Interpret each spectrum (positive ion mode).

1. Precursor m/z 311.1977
strong (>30%): 57.069 [C4H9+] 71.085 [C5H11+] 85.101 [C6H13+] 98.983 [H4O4P+] 143.010 [C2H8O5P+]
medium (5-30%): 99.116 [C7H15+] 116.994 124.999 [C2H6O4P+]
weak (<5%): 58.073 69.069 72.088 81.069 83.085 86.104 95.085 97.101 107.085 109.100 111.116 113.132 121.100 127.147 135.116 139.111 140.010 144.013 149.131 159.041 167.143 195.137 227.164 279.230 293.213 311.202
Result: C14H32O5P+; most likely C14H31O5P as [M+H]+. No structure assigned. Class: Organic phosphoric acids and derivatives. Elutes at 8.9 min.

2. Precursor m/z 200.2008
strong (>30%): 200.199 [C12H26NO+ (precursor)]
weak (<5%): 71.085 [C5H11+] 88.075 [C4H10NO+] 96.088 102.091 [C5H12NO+ (loss of C7H14)]
Result: C12H26NO+; most likely C12H25NO as [M+H]+. No structure assigned. Elutes at 9.1 min.
Possible structures for C12H25NO [M+H]+ (probability): Dodecanamide, CCCCCCCCCCCC(N)=O (0.48) | something else (0.52)

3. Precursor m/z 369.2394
strong (>30%): 98.983 [H4O4P+] 187.036 [C4H12O6P+]
medium (5-30%): 57.069 [C4H9+] 71.085 [C5H11+] 85.101 [C6H13+] 89.059 [C4H9O2+] 124.999 [C2H6O4P+]
weak (<5%): 69.069 83.085 88.075 97.101 111.116 116.994 140.010 143.010 159.041 169.025 188.039 309.278 369.239 [C17H38O6P+ (precursor)]
Result: C17H38O6P+; most likely C17H37O6P as [M+H]+. No structure assigned. Class: Organic phosphoric acids and derivatives. Elutes at 9.2 min.
Possible structures for C17H37O6P [M+H]+ (probability): 2-(2-tridecoxyethoxy)ethyl dihydrogen phosphate, CCCCCCCCCCCCCOCCOCCOP(=O)(O)O (0.23) | 2-[2-(11-methyldodecoxy)ethoxy]ethyl dihydrogen phosphate, CC(C)CCCCCCCCCCOCCOCCOP(=O)(O)O (0.13) | something else (0.64)

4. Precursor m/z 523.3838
strong (>30%): 227.200 [C14H27O2+] 241.215 [C15H29O2+] 255.231 [C16H31O2+] 323.085 443.333
medium (5-30%): 85.101 [C6H13+] 89.059 [C4H9O2+] 95.085 [C7H11+] 101.059 [C5H9O2+] 103.038 [C4H7O3+] 133.085 145.085 [C7H13O3+]
weak (<5%): 57.033 57.069 59.049 71.085 [C5H11+] 81.069 83.084 87.043 97.100 99.043 103.075 [C5H11O2+] 109.101 111.115 123.116 147.063 163.096 [C7H15O4+] 177.111 183.174 207.121 279.059 341.095 381.295 425.325 [C25H45O5+ (loss of C2H10O4)] 444.339 505.289
Result: C27H55O9+; most likely C27H54O9 as [M+H]+. No structure assigned. Elutes at 10.0 min.
Possible structures for C27H54O9 [M+H]+ (probability): CCCCCCCCCCCC(=O)OCCOCCOCCOCCOCCOCCOCCOC (0.27) | something else (0.73)

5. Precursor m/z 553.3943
strong (>30%): 227.200 [C14H27O2+]
medium (5-30%): 89.059 [C4H9O2+] 133.085 367.110 473.343 [C26H49O7+ (loss of C2H8O3)]
weak (<5%): 57.070 71.085 [C5H11+] 85.101 [C6H13+] 177.112 184.074 323.086 411.307 535.294
Result: C28H57O10+; most likely C28H56O10 as [M+H]+. No structure assigned. Elutes at 10.0 min.
Possible structures for C28H56O10 [M+H]+ (probability): CCCCCCCCCCCC(=O)OCCOCCOCCOCCOCCOCCOCCOCCO (0.46) | something else (0.54)

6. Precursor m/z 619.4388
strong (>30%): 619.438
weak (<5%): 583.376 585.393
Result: The ion is C31H64NaO10+. Another ion of the same compound would help confirm this. Elutes at 10.0 min.

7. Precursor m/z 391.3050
strong (>30%): 227.200 [C14H27O2+] 241.215 [C15H29O2+]
medium (5-30%): 89.059 133.085 163.096 [C7H15O4+] 255.231 [C16H31O2+]
weak (<5%): 57.069 71.085 85.101 87.043 95.085 103.038 [C4H7O3+] 103.075 107.070 149.023
Result: C21H43O6+; most likely C21H42O6 as [M+H]+. No structure assigned. Elutes at 10.0 min.
Possible structures for C21H42O6 [M+H]+ (probability): 2-[2-[2-(2-methoxyethoxy)ethoxy]ethoxy]ethyl dodecanoate, CCCCCCCCCCCC(=O)OCCOCCOCCOCCOC (0.21) | something else (0.79)

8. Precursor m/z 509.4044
strong (>30%): 89.059 133.085 227.200 [C14H27O2+]
medium (5-30%): 57.070 [C4H9+] 71.085 [C5H11+] 85.101 [C6H13+] 130.086 177.111
weak (<5%): 69.070 73.065 83.085 84.890 87.043 [C4H7O2+] 97.101 99.117 100.937 107.069 [C4H11O3+] 111.117 113.132 117.090 131.070 135.102 149.117 151.096 152.848 173.025 185.028 221.140 239.151 249.885 283.174 294.756 353.209 429.317 472.429 489.502
Result: The ion is C27H57O8+. Class: Organooxygen compounds. Elutes at 10.2 min.

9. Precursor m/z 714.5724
strong (>30%): 283.262 [C18H35O2+]
medium (5-30%): 57.070 [C4H9+] 71.085 [C5H11+] 85.101 [C6H13+] 89.059 111.116 [C8H15+] 131.106 [C7H15O2+] 133.085
weak (<5%): 57.950 59.049 69.069 83.085 87.043 87.080 97.100 [C7H13+] 99.116 103.074 113.132 117.090 130.085 147.100 [C7H15O3+] 154.154 161.208 165.179 177.111 191.126 196.020 202.180 329.304 364.257 387.732 408.461 491.804 535.707 564.649
Result: C37H80NO11+; most likely C37H76O11 as [M+NH4]+. No structure assigned. Class: Organooxygen compounds. Elutes at 10.7 min.

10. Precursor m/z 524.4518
strong (>30%): 57.069 [C4H9+] 71.085 [C5H11+] 85.101 [C6H13+] 89.059 111.116 [C8H15+]
medium (5-30%): 59.049 [C3H7O+] 69.069 [C5H9+] 83.085 [C6H11+] 87.080 [C5H11O+] 97.101 [C7H13+] 99.116 [C7H15+] 103.075 [C5H11O2+] 113.132 [C8H17+] 125.132 [C9H17+] 127.147 [C9H19+] 131.106 [C7H15O2+] 133.085 147.101 [C7H15O3+] 191.125
weak (<5%): 87.043 [C4H7O2+] 106.067 107.989 111.853 117.090 [C6H13O2+] 126.036 129.089 132.999 135.024 149.116 [C7H17O3+] 159.139 163.195 183.085 195.089 285.275 329.301 392.124
Result: C28H62NO7+; most likely C28H58O7 as [M+NH4]+. No structure assigned. Class: Organooxygen compounds. Elutes at 10.8 min.
Possible structures for C28H58O7 [M+NH4]+ (probability): CCCCCCCCCCCCCOCC(C)OCC(C)OCC(C)OCCOCCOCCO (0.21) | something else (0.79)

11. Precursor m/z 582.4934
strong (>30%): 57.069 [C4H9+] 71.085 [C5H11+] 85.101 [C6H13+] 89.059 111.116 [C8H15+]
medium (5-30%): 59.049 [C3H7O+] 69.070 [C5H9+] 83.085 [C6H11+] 87.080 [C5H11O+] 97.101 [C7H13+] 99.116 [C7H15+] 101.059 [C5H9O2+] 103.075 [C5H11O2+] 113.132 [C8H17+] 117.090 [C6H13O2+] 125.132 [C9H17+] 127.148 [C9H19+] 131.106 [C7H15O2+] 133.085 147.101 [C7H15O3+] 161.117 [C8H17O3+] 191.127 [C9H19O4+] 205.143 [C10H21O4+] 285.276 329.302
weak (<5%): 87.043 [C4H7O2+] 105.091 107.070 129.090 [C7H13O2+] 149.117 169.164 290.018 345.092 388.865 517.078 525.482
Result: C31H68NO8+; most likely C31H64O8 as [M+NH4]+. No structure assigned. Class: Organooxygen compounds. Elutes at 10.9 min.
Possible structures for C31H64O8 [M+NH4]+ (probability): CCCCCCCCCCCCCOCC(C)OCC(C)OCC(C)OCC(C)OCCOCCOCCO (0.11) | CCCCCCCCCCCCCOCCOCC(C)OCC(C)OCC(C)OCC(C)OCCOCCO (in silico) (0.09) | something else (0.80)

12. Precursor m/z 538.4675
strong (>30%): 57.069 [C4H9+] 71.085 [C5H11+] 85.101 [C6H13+] 103.075 [C5H11O2+] 111.116 [C8H15+]
medium (5-30%): 59.049 [C3H7O+] 69.069 [C5H9+] 83.085 [C6H11+] 87.080 [C5H11O+] 89.059 97.101 [C7H13+] 99.116 [C7H15+] 101.059 [C5H9O2+] 113.132 [C8H17+] 117.090 [C6H13O2+] 125.132 [C9H17+] 127.148 [C9H19+] 131.106 [C7H15O2+] 147.101 [C7H15O3+] 161.116 [C8H17O3+]
weak (<5%): 72.040 87.043 109.100 129.089 133.085 135.176 143.106 145.121 [C8H17O2+] 149.115 185.026 205.142 249.854 285.277 329.301 373.031 482.469
Result: C29H64NO7+; most likely C29H60O7 as [M+NH4]+. No structure assigned. Class: Organooxygen compounds. Elutes at 11.0 min.
Possible structures for C29H60O7 [M+NH4]+ (probability): CCCCCCCCCCCCCOCC(C)OCC(C)OCC(C)OCC(C)OCCOCCO (0.25) | CCCCCCCCCCCCCCOCC(C)OCC(C)OCC(C)OCCOCCOCCO (0.04) | CCCCCCCCCCCCCCCOCC(C)OCC(C)OCCOCCOCCOCCO (0.03) | something else (0.68)

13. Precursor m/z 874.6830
strong (>30%): 71.085 [C5H11+] 85.100 [C6H13+] 89.059 [C4H9O2+] 111.116 [C8H15+] 125.132 [C9H17+] 133.085 147.100 [C7H15O3+]
medium (5-30%): 57.070 [C4H9+] 83.085 [C6H11+] 87.043 [C4H7O2+] 87.080 [C5H11O+] 97.100 [C7H13+] 99.116 [C7H15+] 101.059 [C5H9O2+] 103.075 [C5H11O2+] 107.069 [C4H11O3+] 113.132 [C8H17+] 117.090 [C6H13O2+] 127.147 [C9H19+] 129.090 [C7H13O2+] 130.084 131.069 [C6H11O3+] 131.106 [C7H15O2+] 177.110 [C8H17O4+] 191.126 [C9H19O4+] 311.291 434.030
weak (<5%): 66.957 69.069 [C5H9+] 157.970 161.116 [C8H17O3+] 227.199 [C14H27O2+] 324.128 [C12H22NO9+] 376.057 681.818 756.336
Result: C45H96NO14+; most likely C45H92O14 as [M+NH4]+. No structure assigned. Class: Organooxygen compounds. Elutes at 11.1 min.

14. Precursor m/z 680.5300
strong (>30%): 199.168 [C12H23O2+] 227.199 [C14H27O2+]
medium (5-30%): 171.137 [C10H19O2+] 185.153 [C11H21O2+] 241.215 [C15H29O2+] 255.231 [C16H31O2+]
weak (<5%): 89.059 133.086 213.183 337.308
Result: C36H74NO10+; most likely C36H70O10 as [M+NH4]+. No structure assigned. Class: Fatty Acyls. Elutes at 11.5 min.
Possible structures for C36H70O10 [M+NH4]+ (probability): CCCCCCCCCCCC(=O)OCCOCCOCCOCCOCCOCCOCCOC(=O)CCCCCCCCC (0.50) | CCCCCCCCCCCCCC(=O)OCCOCCOCCOCCOCCOCCOCCOC(=O)CCCCCCC (in silico) (0.06) | something else (0.44)

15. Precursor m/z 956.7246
strong (>30%): 227.200 [C14H27O2+] 255.231 [C16H31O2+]
medium (5-30%): 199.169 [C12H23O2+] 283.262 [C18H35O2+]
weak (<5%): 89.059 133.085 171.072 241.215 278.261 578.809 580.519 882.797 940.288
Result: C50H102NO15+; most likely C50H98O15 as [M+NH4]+. No structure assigned. Class: Glycerolipids. Elutes at 12.4 min.
Possible structures for C50H98O15 [M+NH4]+ (probability): CCCCCCCCCCCCCC(=O)OCCOCCOCCOCCOCCOCCOCCOCCOCCOCCOCCOCCOC(=O)CCCCCCCCCCC (in silico) (0.22) | something else (0.78)

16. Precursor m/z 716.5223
strong (>30%): 575.500 [C37H67O4+]
medium (5-30%): 69.069 [C5H9+] 81.069 [C6H9+] 83.085 [C6H11+] 95.085 [C7H11+] 97.101 [C7H13+] 109.101 [C8H13+] 111.116 [C8H15+] 121.101 [C9H13+] 123.116 [C9H15+] 135.116 [C10H15+] 137.132 [C10H17+] 149.132 [C11H17+] 219.210 [C16H27+] 237.220 [C16H29O+] 265.252 [C18H33O+] 280.263 [C18H34NO+] 311.256 [C19H35O3+] 339.288 [C21H39O3+]
weak (<5%): 57.070 67.054 [C5H7+] 85.101 93.069 107.085 151.147 153.127 163.147 [C12H19+] 165.163 177.163 239.235 247.241 [C18H31+] 263.235 306.278 308.294 313.272 575.612
Result: Lipid: PE 34:2 (C39H74NO8P, [M+H]+). Only the total of carbons and double bonds is known. Elutes at 14.0 min.

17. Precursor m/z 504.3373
strong (>30%): 89.059 [C4H9O2+] 133.085
medium (5-30%): 50.923 57.020 57.892 87.044 [C4H7O2+] 90.063 97.130 107.070 [C4H11O3+] 112.983 116.994 126.915 130.086 134.089 177.112 [C8H17O4+] 184.985 248.267 266.305 380.241
Result: C22H50NO11+; most likely C22H46O11 as [M+NH4]+. No structure assigned. Class: Organooxygen compounds. Elutes at 14.6 min.
Possible structures for C22H46O11 [M+NH4]+ (probability): CCOCCOCCOCCOCCOCCOCCOCCOCCOCCOCCO (0.13) | OCCOCCOCCOCCOCCCCOCCOCCOCCOCCOCCO (0.05) | something else (0.82)

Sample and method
Source given for the study: environmental samples
MS platform: LTQ Orbitrap Elite
Setting: pier ocean water
Material: seawater or river water
Extract: PPL solid-phase extraction
Method: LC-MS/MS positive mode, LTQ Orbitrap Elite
Site: Imperial Beach
Latitude and longitude as deposited: 32.58 N, 117.14 W
Project: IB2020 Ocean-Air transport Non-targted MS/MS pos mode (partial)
